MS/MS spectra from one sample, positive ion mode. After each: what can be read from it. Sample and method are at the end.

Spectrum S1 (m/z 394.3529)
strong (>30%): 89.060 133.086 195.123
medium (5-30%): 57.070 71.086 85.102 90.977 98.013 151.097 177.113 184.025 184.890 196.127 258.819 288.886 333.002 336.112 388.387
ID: C21H48NO5+; most likely C21H44O5 as [M+NH4]+. No structure assigned. Elutes at 387 s.
Ranked candidates for C21H44O5 [M+NH4]+: 2-[2-[2-(2-tridecoxyethoxy)ethoxy]ethoxy]ethanol, CCCCCCCCCCCCCOCCOCCOCCOCCO (0.13); 2-[2-[2-(2-tridecan-7-yloxyethoxy)ethoxy]ethoxy]ethanol, CCCCCCC(CCCCCC)OCCOCCOCCOCCO (0.06); CCCCCCCCCCCC(C)OCCOCCOCCOCCO (in silico) (0.04); something else (0.77)
Annotated peaks: 57.070 = C4H9+; 71.086 = C5H11+; 85.102 = C6H13+; 151.097 = C6H15O4+; 195.123 = C8H19O5+

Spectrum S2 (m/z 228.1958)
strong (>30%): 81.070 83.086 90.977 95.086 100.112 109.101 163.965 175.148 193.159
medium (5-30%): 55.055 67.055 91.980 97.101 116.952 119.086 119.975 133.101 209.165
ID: The ion is C13H26NO2+. Elutes at 387 s.
Annotated peaks: 55.055 = C4H7+; 67.055 = C5H7+; 81.070 = C6H9+; 83.086 = C6H11+; 95.086 = C7H11+; 97.101 = C7H13+; 100.112 = C6H14N+; 109.101 = C8H13+; 119.086 = C9H11+; 133.101 = C10H13+ (loss of C3H13NO2); 175.148 = C13H19+ (loss of 2 H2O + NH3); 193.159 = C13H21O+ (loss of H2O + NH3)

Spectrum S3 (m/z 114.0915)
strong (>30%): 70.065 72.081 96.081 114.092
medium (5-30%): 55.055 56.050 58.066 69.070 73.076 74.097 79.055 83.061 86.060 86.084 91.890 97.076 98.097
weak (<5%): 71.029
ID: The ion is C6H12NO+. Elutes at 391 s.
Annotated peaks: 55.055 = C4H7+ (loss of C2H5NO); 56.050 = C3H6N+ (loss of C3H6O); 58.066 = C3H8N+ (loss of C3H4O); 69.070 = C5H9+ (loss of CH3NO); 70.065 = C4H8N+ (loss of C2H4O); 72.081 = C4H10N+ (loss of C2H2O); 79.055 = C6H7+ (loss of H2O + NH3); 86.060 = C4H8NO+ (loss of C2H4); 96.081 = C6H10N+ (loss of H2O); 114.092 = C6H12NO+ precursor

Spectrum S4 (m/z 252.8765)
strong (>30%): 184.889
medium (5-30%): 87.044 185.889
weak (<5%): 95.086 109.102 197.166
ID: Not annotated. Elutes at 395 s.

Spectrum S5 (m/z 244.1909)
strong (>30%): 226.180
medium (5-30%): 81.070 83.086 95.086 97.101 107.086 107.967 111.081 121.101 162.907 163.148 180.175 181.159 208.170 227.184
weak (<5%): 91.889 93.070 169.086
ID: C13H26NO3+; most likely C13H25NO3 as [M+H]+. No structure assigned. Elutes at 398 s.
Ranked candidates for C13H25NO3 [M+H]+: 13-amino-13-oxotridecanoic acid, NC(=O)CCCCCCCCCCCC(=O)O (in silico) (0.21); something else (0.79)
Annotated peaks: 81.070 = C6H9+; 83.086 = C6H11+; 93.070 = C7H9+; 95.086 = C7H11+; 97.101 = C7H13+; 107.086 = C8H11+; 111.081 = C7H11O+; 121.101 = C9H13+; 163.148 = C12H19+ (loss of CH7NO3); 180.175 = C12H22N+ (loss of CH2O2 + H2O); 181.159 = C12H21O+ (loss of CH5NO2); 208.170 = C13H22NO+ (loss of 2 H2O); 226.180 = C13H24NO2+ (loss of H2O)

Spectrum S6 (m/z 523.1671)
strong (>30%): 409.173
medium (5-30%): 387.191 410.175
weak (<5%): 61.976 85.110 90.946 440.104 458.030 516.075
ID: Unknown. Elutes at 398 s.

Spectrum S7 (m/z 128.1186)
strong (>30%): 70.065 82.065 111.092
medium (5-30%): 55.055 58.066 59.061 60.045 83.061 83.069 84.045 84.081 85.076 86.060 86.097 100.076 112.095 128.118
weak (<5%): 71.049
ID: C6H14N3+; most likely C6H13N3 as [M+H]+. No structure assigned. Elutes at 398 s.
Annotated peaks: 55.055 = C4H7+ (loss of C2H7N3); 58.066 = C3H8N+ (loss of C3H6N2); 59.061 = C2H7N2+ (loss of C4H7N); 70.065 = C4H8N+ (loss of C2H6N2); 82.065 = C5H8N+ (loss of CH6N2); 83.061 = C4H7N2+ (loss of C2H7N); 84.081 = C5H10N+ (loss of CH4N2); 85.076 = C4H9N2+ (loss of C2H5N); 86.097 = C5H12N+ (loss of CH2N2); 111.092 = C6H11N2+ (loss of NH3); 128.118 = C6H14N3+ precursor

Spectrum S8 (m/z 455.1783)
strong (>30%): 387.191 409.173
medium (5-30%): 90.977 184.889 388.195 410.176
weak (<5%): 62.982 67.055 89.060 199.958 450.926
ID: Unknown. Elutes at 399 s.

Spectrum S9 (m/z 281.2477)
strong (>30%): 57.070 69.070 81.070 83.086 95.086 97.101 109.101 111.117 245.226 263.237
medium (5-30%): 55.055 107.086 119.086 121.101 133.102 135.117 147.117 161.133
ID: The ion is C18H33O2+. Likely class: Fatty Acyls. Elutes at 399 s.
Annotated peaks: 55.055 = C4H7+; 57.070 = C4H9+; 69.070 = C5H9+; 81.070 = C6H9+; 83.086 = C6H11+; 95.086 = C7H11+; 97.101 = C7H13+; 107.086 = C8H11+; 109.101 = C8H13+; 111.117 = C8H15+; 119.086 = C9H11+; 121.101 = C9H13+; 133.102 = C10H13+; 135.117 = C10H15+; 147.117 = C11H15+; 245.226 = C18H29+ (loss of 2 H2O); 263.237 = C18H31O+ (loss of H2O)

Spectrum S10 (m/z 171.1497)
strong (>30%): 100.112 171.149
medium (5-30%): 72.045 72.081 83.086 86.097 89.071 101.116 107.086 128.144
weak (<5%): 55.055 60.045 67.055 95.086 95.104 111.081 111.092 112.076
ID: C9H19N2O+; most likely C9H18N2O as [M+H]+. No structure assigned. Elutes at 405 s.
Ranked candidates for C9H18N2O [M+H]+: 3-amino-N-cyclohexylpropanamide, NCCC(=O)NC1CCCCC1 (0.04); 1-Cyclohexyl-3-ethylurea, CCNC(=O)NC1CCCCC1 (0.04); 2-amino-N-cyclohexylpropanamide, CC(N)C(=O)NC1CCCCC1 (0.03); something else (0.89)
Annotated peaks: 55.055 = C4H7+; 60.045 = C2H6NO+; 67.055 = C5H7+; 72.045 = C3H6NO+ (loss of C6H13N); 72.081 = C4H10N+ (loss of C5H9NO); 83.086 = C6H11+ (loss of C3H8N2O); 86.097 = C5H12N+ (loss of C4H7NO); 89.071 = C3H9N2O+ (loss of C6H10); 95.086 = C7H11+ (loss of C2H8N2O); 100.112 = C6H14N+ (loss of C3H5NO); 107.086 = C8H11+ (loss of CH8N2O); 112.076 = C6H10NO+ (loss of C3H9N); 128.144 = C8H18N+ (loss of HNCO); 171.149 = C9H19N2O+ precursor

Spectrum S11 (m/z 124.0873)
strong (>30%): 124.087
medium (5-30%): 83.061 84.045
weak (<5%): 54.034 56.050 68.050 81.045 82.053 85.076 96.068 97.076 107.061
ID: The ion is C6H10N3+. Elutes at 410 s.
Annotated peaks: 54.034 = C3H4N+ (loss of C3H6N2); 56.050 = C3H6N+ (loss of C3H4N2); 68.050 = C4H6N+ (loss of C2H4N2); 81.045 = C4H5N2+ (loss of C2H5N); 83.061 = C4H7N2+ (loss of C2H3N); 85.076 = C4H9N2+ (loss of C2HN); 97.076 = C5H9N2+ (loss of HCN); 107.061 = C6H7N2+ (loss of NH3); 124.087 = C6H10N3+ precursor

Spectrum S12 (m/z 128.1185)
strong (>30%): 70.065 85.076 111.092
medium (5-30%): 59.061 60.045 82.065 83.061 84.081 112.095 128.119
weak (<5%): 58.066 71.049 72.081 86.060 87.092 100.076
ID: The ion is C6H14N3+. Elutes at 410 s.
Ranked candidates for C6H13N3 [M+H]+: 2-(2-methyl-4,5-dihydroimidazol-1-yl)ethanamine, CC1=NCCN1CCN (0.10); something else (0.90)
Annotated peaks: 59.061 = C2H7N2+ (loss of C4H7N); 70.065 = C4H8N+ (loss of C2H6N2); 82.065 = C5H8N+ (loss of CH6N2); 83.061 = C4H7N2+ (loss of C2H7N); 84.081 = C5H10N+ (loss of CH4N2); 85.076 = C4H9N2+ (loss of C2H5N); 87.092 = C4H11N2+ (loss of C2H3N); 111.092 = C6H11N2+ (loss of NH3); 128.119 = C6H14N3+ precursor

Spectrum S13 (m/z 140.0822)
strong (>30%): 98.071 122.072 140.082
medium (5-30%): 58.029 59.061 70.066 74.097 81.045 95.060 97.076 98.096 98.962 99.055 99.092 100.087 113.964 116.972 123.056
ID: C6H10N3O+; most likely C6H9N3O as [M+H]+. No structure assigned. Elutes at 411 s.
Annotated peaks: 58.029 = C2H4NO+ (loss of C4H6N2); 59.061 = C2H7N2+ (loss of C4H3NO); 70.066 = C4H8N+ (loss of C2H2N2O); 81.045 = C4H5N2+ (loss of C2H5NO); 95.060 = C5H7N2+ (loss of CH3NO); 97.076 = C5H9N2+ (loss of HNCO); 98.071 = C4H8N3+ (loss of C2H2O); 99.055 = C4H7N2O+ (loss of C2H3N); 122.072 = C6H8N3+ (loss of H2O); 123.056 = C6H7N2O+ (loss of NH3); 140.082 = C6H10N3O+ precursor

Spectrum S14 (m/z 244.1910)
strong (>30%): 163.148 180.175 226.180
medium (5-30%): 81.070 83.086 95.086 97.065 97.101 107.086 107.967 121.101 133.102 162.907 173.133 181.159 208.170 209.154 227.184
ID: The ion is C13H26NO3+. Likely class: Fatty Acyls. Elutes at 412 s.
Annotated peaks: 81.070 = C6H9+; 83.086 = C6H11+; 95.086 = C7H11+; 97.065 = C6H9O+; 97.101 = C7H13+; 107.086 = C8H11+; 121.101 = C9H13+; 133.102 = C10H13+; 163.148 = C12H19+ (loss of CH7NO3); 173.133 = C13H17+ (loss of H9NO3); 180.175 = C12H22N+ (loss of CH2O2 + H2O); 181.159 = C12H21O+ (loss of CH5NO2); 208.170 = C13H22NO+ (loss of 2 H2O); 209.154 = C13H21O2+ (loss of H2O + NH3); 226.180 = C13H24NO2+ (loss of H2O)

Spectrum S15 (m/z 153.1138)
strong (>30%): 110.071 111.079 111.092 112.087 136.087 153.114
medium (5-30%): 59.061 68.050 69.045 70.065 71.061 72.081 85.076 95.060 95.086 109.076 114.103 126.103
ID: The ion is C7H13N4+. Elutes at 413 s.
Annotated peaks: 59.061 = C2H7N2+ (loss of C5H6N2); 68.050 = C4H6N+ (loss of C3H7N3); 69.045 = C3H5N2+ (loss of C4H8N2); 70.065 = C4H8N+ (loss of C3H5N3); 71.061 = C3H7N2+ (loss of C4H6N2); 72.081 = C4H10N+ (loss of C3H3N3); 85.076 = C4H9N2+ (loss of C3H4N2); 95.060 = C5H7N2+ (loss of C2H6N2); 109.076 = C6H9N2+ (loss of CH4N2); 110.071 = C5H8N3+ (loss of C2H5N); 111.092 = C6H11N2+ (loss of CH2N2); 112.087 = C5H10N3+ (loss of C2H3N); 114.103 = C5H12N3+ (loss of C2HN); 126.103 = C6H12N3+ (loss of HCN); 136.087 = C7H10N3+ (loss of NH3); 153.114 = C7H13N4+ precursor

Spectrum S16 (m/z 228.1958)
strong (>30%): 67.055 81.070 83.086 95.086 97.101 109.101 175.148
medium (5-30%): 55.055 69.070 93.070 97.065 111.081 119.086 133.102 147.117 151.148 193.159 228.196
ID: The ion is C13H26NO2+. Elutes at 415 s.
Annotated peaks: 55.055 = C4H7+; 67.055 = C5H7+; 69.070 = C5H9+; 81.070 = C6H9+; 83.086 = C6H11+; 93.070 = C7H9+; 95.086 = C7H11+; 97.065 = C6H9O+; 97.101 = C7H13+; 109.101 = C8H13+; 111.081 = C7H11O+; 119.086 = C9H11+; 133.102 = C10H13+ (loss of C3H13NO2); 147.117 = C11H15+ (loss of C2H11NO2); 151.148 = C11H19+ (loss of C2H7NO2); 175.148 = C13H19+ (loss of 2 H2O + NH3); 193.159 = C13H21O+ (loss of H2O + NH3); 228.196 = C13H26NO2+ precursor

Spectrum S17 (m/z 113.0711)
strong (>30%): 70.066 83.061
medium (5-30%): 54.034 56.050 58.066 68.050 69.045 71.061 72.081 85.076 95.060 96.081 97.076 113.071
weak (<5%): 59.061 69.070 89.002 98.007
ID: C5H9N2O+; most likely C5H8N2O as [M+H]+. No structure assigned. Elutes at 419 s.
Annotated peaks: 54.034 = C3H4N+ (loss of C2H5NO); 56.050 = C3H6N+ (loss of C2H3NO); 58.066 = C3H8N+ (loss of C2HNO); 59.061 = C2H7N2+ (loss of C3H2O); 68.050 = C4H6N+ (loss of CH3NO); 69.045 = C3H5N2+ (loss of C2H4O); 70.066 = C4H8N+ (loss of HNCO); 71.061 = C3H7N2+ (loss of C2H2O); 83.061 = C4H7N2+ (loss of CH2O); 85.076 = C4H9N2+ (loss of CO); 95.060 = C5H7N2+ (loss of H2O); 113.071 = C5H9N2O+ precursor

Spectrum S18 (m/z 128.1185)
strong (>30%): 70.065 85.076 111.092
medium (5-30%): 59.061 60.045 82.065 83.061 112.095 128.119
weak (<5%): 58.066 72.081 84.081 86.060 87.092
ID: The ion is C6H14N3+. Elutes at 421 s.
Ranked candidates for C6H13N3 [M+H]+: 2-(2-methyl-4,5-dihydroimidazol-1-yl)ethanamine, CC1=NCCN1CCN (0.10); something else (0.90)
Annotated peaks: 59.061 = C2H7N2+ (loss of C4H7N); 70.065 = C4H8N+ (loss of C2H6N2); 82.065 = C5H8N+ (loss of CH6N2); 83.061 = C4H7N2+ (loss of C2H7N); 84.081 = C5H10N+ (loss of CH4N2); 85.076 = C4H9N2+ (loss of C2H5N); 111.092 = C6H11N2+ (loss of NH3); 128.119 = C6H14N3+ precursor

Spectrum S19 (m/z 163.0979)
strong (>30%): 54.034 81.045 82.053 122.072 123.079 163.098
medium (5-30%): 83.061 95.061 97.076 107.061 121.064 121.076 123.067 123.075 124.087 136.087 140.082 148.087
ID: The ion is C8H11N4+. Elutes at 421 s.
Annotated peaks: 54.034 = C3H4N+; 81.045 = C4H5N2+ (loss of C4H6N2); 83.061 = C4H7N2+ (loss of C4H4N2); 95.061 = C5H7N2+ (loss of C3H4N2); 97.076 = C5H9N2+ (loss of C3H2N2); 107.061 = C6H7N2+ (loss of C2H4N2); 121.076 = C7H9N2+ (loss of CH2N2); 122.072 = C6H8N3+ (loss of C2H3N); 123.067 = C5H7N4+ (loss of C3H4); 123.079 = C6H9N3+•; 124.087 = C6H10N3+ (loss of C2HN); 136.087 = C7H10N3+ (loss of HCN); 163.098 = C8H11N4+ precursor

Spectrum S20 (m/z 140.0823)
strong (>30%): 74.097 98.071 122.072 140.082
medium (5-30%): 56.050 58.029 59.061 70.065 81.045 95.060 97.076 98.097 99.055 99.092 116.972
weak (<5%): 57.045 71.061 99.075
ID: C6H10N3O+; most likely C6H9N3O as [M+H]+. No structure assigned. Elutes at 422 s.
Annotated peaks: 56.050 = C3H6N+ (loss of C3H4N2O); 57.045 = C2H5N2+ (loss of C4H5NO); 58.029 = C2H4NO+ (loss of C4H6N2); 59.061 = C2H7N2+ (loss of C4H3NO); 70.065 = C4H8N+ (loss of C2H2N2O); 71.061 = C3H7N2+ (loss of C3H3NO); 81.045 = C4H5N2+ (loss of C2H5NO); 95.060 = C5H7N2+ (loss of CH3NO); 97.076 = C5H9N2+ (loss of HNCO); 98.071 = C4H8N3+ (loss of C2H2O); 99.055 = C4H7N2O+ (loss of C2H3N); 122.072 = C6H8N3+ (loss of H2O); 140.082 = C6H10N3O+ precursor

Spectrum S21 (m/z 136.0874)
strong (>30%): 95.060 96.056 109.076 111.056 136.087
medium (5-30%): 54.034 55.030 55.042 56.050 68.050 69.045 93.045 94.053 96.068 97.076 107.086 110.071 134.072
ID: The ion is C7H10N3+. Elutes at 422 s.
Annotated peaks: 54.034 = C3H4N+ (loss of C4H6N2); 55.030 = C2H3N2+ (loss of C5H7N); 56.050 = C3H6N+ (loss of C4H4N2); 68.050 = C4H6N+ (loss of C3H4N2); 69.045 = C3H5N2+ (loss of C4H5N); 93.045 = C5H5N2+ (loss of C2H5N); 94.053 = C5H6N2+•; 95.060 = C5H7N2+ (loss of C2H3N); 96.056 = C4H6N3+ (loss of C3H4); 97.076 = C5H9N2+ (loss of C2HN); 109.076 = C6H9N2+ (loss of HCN); 110.071 = C5H8N3+ (loss of C2H2); 136.087 = C7H10N3+ precursor

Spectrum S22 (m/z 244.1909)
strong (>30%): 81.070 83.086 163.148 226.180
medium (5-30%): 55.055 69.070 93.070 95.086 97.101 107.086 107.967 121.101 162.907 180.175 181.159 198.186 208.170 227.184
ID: C13H26NO3+; most likely C13H25NO3 as [M+H]+. No structure assigned. Likely class: Fatty Acyls. Elutes at 423 s.
Ranked candidates for C13H25NO3 [M+H]+: 13-amino-13-oxotridecanoic acid, NC(=O)CCCCCCCCCCCC(=O)O (in silico) (0.21); something else (0.79)
Annotated peaks: 55.055 = C4H7+; 69.070 = C5H9+; 81.070 = C6H9+; 83.086 = C6H11+; 93.070 = C7H9+; 95.086 = C7H11+; 97.101 = C7H13+; 107.086 = C8H11+; 121.101 = C9H13+; 163.148 = C12H19+ (loss of CH7NO3); 180.175 = C12H22N+ (loss of CH2O2 + H2O); 181.159 = C12H21O+ (loss of CH5NO2); 198.186 = C12H24NO+ (loss of CH2O2); 208.170 = C13H22NO+ (loss of 2 H2O); 226.180 = C13H24NO2+ (loss of H2O)

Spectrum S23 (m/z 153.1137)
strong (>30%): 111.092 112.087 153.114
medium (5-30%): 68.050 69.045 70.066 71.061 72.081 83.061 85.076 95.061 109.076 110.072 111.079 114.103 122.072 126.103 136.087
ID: The ion is C7H13N4+. Elutes at 424 s.
Annotated peaks: 68.050 = C4H6N+ (loss of C3H7N3); 69.045 = C3H5N2+ (loss of C4H8N2); 70.066 = C4H8N+ (loss of C3H5N3); 71.061 = C3H7N2+ (loss of C4H6N2); 72.081 = C4H10N+ (loss of C3H3N3); 83.061 = C4H7N2+ (loss of C3H6N2); 85.076 = C4H9N2+ (loss of C3H4N2); 95.061 = C5H7N2+ (loss of C2H6N2); 109.076 = C6H9N2+ (loss of CH4N2); 110.072 = C5H8N3+ (loss of C2H5N); 111.092 = C6H11N2+ (loss of CH2N2); 112.087 = C5H10N3+ (loss of C2H3N); 114.103 = C5H12N3+ (loss of C2HN); 122.072 = C6H8N3+ (loss of CH5N); 126.103 = C6H12N3+ (loss of HCN); 136.087 = C7H10N3+ (loss of NH3); 153.114 = C7H13N4+ precursor

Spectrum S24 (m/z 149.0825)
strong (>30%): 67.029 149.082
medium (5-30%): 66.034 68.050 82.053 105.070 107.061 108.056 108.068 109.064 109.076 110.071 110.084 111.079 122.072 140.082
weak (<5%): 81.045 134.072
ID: The ion is C7H9N4+. Elutes at 426 s.
Annotated peaks: 66.034 = C4H4N+ (loss of C3H5N3); 67.029 = C3H3N2+ (loss of C4H6N2); 68.050 = C4H6N+ (loss of C3H3N3); 81.045 = C4H5N2+ (loss of C3H4N2); 107.061 = C6H7N2+ (loss of CH2N2); 108.056 = C5H6N3+ (loss of C2H3N); 108.068 = C6H8N2+•; 109.076 = C6H9N2+ (loss of CN2); 110.071 = C5H8N3+ (loss of C2HN); 122.072 = C6H8N3+ (loss of HCN); 149.082 = C7H9N4+ precursor

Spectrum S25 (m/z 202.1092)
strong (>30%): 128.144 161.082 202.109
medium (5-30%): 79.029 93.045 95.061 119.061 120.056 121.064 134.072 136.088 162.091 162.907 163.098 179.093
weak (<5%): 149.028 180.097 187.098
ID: The ion is C10H12N5+. Elutes at 429 s.
Annotated peaks: 79.029 = C4H3N2+; 93.045 = C5H5N2+; 95.061 = C5H7N2+; 119.061 = C7H7N2+ (loss of C3H5N3); 120.056 = C6H6N3+ (loss of C4H6N2); 134.072 = C7H8N3+ (loss of C3H4N2); 136.088 = C7H10N3+ (loss of C3H2N2); 161.082 = C8H9N4+ (loss of C2H3N); 163.098 = C8H11N4+ (loss of C2HN); 202.109 = C10H12N5+ precursor

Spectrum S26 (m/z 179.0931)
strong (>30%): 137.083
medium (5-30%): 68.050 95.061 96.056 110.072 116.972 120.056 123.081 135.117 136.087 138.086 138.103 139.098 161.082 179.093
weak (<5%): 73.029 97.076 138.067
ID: The ion is C8H11N4O+. Elutes at 429 s.
Annotated peaks: 68.050 = C4H6N+; 95.061 = C5H7N2+ (loss of C3H4N2O); 96.056 = C4H6N3+ (loss of C4H5NO); 97.076 = C5H9N2+ (loss of C3H2N2O); 110.072 = C5H8N3+ (loss of C3H3NO); 120.056 = C6H6N3+ (loss of C2H5NO); 136.087 = C7H10N3+ (loss of HNCO); 137.083 = C6H9N4+ (loss of C2H2O); 138.067 = C6H8N3O+ (loss of C2H3N); 161.082 = C8H9N4+ (loss of H2O); 179.093 = C8H11N4O+ precursor

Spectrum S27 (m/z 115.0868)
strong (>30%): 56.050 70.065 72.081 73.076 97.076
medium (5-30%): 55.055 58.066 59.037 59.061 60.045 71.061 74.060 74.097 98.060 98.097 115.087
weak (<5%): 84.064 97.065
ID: C5H11N2O+; most likely C5H10N2O as [M+H]+. No structure assigned. Elutes at 430 s.
Annotated peaks: 55.055 = C4H7+ (loss of CH4N2O); 56.050 = C3H6N+ (loss of C2H5NO); 58.066 = C3H8N+ (loss of C2H3NO); 59.061 = C2H7N2+ (loss of C3H4O); 60.045 = C2H6NO+ (loss of C3H5N); 70.065 = C4H8N+ (loss of CH3NO); 71.061 = C3H7N2+ (loss of C2H4O); 72.081 = C4H10N+ (loss of HNCO); 73.076 = C3H9N2+ (loss of C2H2O); 74.060 = C3H8NO+ (loss of C2H3N); 97.076 = C5H9N2+ (loss of H2O); 98.060 = C5H8NO+ (loss of NH3); 115.087 = C5H11N2O+ precursor

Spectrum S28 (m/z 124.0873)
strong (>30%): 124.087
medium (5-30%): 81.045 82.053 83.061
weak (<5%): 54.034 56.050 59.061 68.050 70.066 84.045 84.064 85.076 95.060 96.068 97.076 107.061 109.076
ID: The ion is C6H10N3+. Elutes at 430 s.
Annotated peaks: 54.034 = C3H4N+ (loss of C3H6N2); 56.050 = C3H6N+ (loss of C3H4N2); 59.061 = C2H7N2+ (loss of C4H3N); 68.050 = C4H6N+ (loss of C2H4N2); 81.045 = C4H5N2+ (loss of C2H5N); 83.061 = C4H7N2+ (loss of C2H3N); 85.076 = C4H9N2+ (loss of C2HN); 95.060 = C5H7N2+ (loss of CH3N); 97.076 = C5H9N2+ (loss of HCN); 107.061 = C6H7N2+ (loss of NH3); 124.087 = C6H10N3+ precursor

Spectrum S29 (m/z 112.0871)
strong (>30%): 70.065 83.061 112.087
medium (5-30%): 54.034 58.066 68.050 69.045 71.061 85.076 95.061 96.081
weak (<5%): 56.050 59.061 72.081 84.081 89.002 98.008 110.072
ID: The ion is C5H10N3+. Elutes at 431 s.
Annotated peaks: 54.034 = C3H4N+ (loss of C2H6N2); 56.050 = C3H6N+ (loss of C2H4N2); 58.066 = C3H8N+ (loss of C2H2N2); 68.050 = C4H6N+ (loss of CH4N2); 69.045 = C3H5N2+ (loss of C2H5N); 70.065 = C4H8N+ (loss of CH2N2); 71.061 = C3H7N2+ (loss of C2H3N); 72.081 = C4H10N+ (loss of CN2); 83.061 = C4H7N2+ (loss of CH3N); 85.076 = C4H9N2+ (loss of HCN); 95.061 = C5H7N2+ (loss of NH3); 112.087 = C5H10N3+ precursor

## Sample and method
Organism or sample type: Homo sapiens
Mass spectrometer: Q Exactive
Preparation in this study: Fecal samples analysed by untargeted LC-MS on a Q Exactive.
Run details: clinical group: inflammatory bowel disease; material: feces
Project: IBD Stool Samples Metabolomics
Keywords: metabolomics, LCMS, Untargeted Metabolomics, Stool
